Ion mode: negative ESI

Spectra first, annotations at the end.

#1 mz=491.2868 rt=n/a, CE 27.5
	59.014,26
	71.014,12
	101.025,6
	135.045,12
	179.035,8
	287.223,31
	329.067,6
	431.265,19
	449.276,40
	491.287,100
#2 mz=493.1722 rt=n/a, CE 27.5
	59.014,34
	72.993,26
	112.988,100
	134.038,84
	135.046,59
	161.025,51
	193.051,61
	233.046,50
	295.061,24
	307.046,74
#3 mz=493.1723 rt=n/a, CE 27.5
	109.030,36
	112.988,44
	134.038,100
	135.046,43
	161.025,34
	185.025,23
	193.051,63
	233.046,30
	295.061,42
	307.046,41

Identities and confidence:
1 (491.2868): Composition C24H43O10-; not identified further. Estimated probability 0.99.
Assigned peaks: 491.287 precursor; 449.276 C22H41O9-; 431.265 C22H39O8-; 287.223 C16H31O4-; 179.035 C9H7O4-; 135.045 C8H7O2-; 101.025 C4H5O3-; 71.014 C3H3O2-; 59.014 C2H3O2-
2 (493.1722): Ion C24H29O11-, likely [M-H]- of C24H30O11; structure open.
Assigned peaks: 307.046 C14H11O8-; 233.046 C12H9O5-; 193.051 C10H9O4-; 161.025 C9H5O3-; 135.046 C8H7O2-; 134.038 C8H6O2-•; 112.988 C4HO4-; 72.993 C2HO3-; 59.014 C2H3O2-
3 (493.1723): Ion C24H29O11-, likely [M-H]- of C24H30O11; structure open. Estimated probability 0.91.
Assigned peaks: 307.046 C14H11O8-; 233.046 C12H9O5-; 193.051 C10H9O4-; 161.025 C9H5O3-; 135.046 C8H7O2-; 134.038 C8H6O2-•; 112.988 C4HO4-; 109.030 C6H5O2-
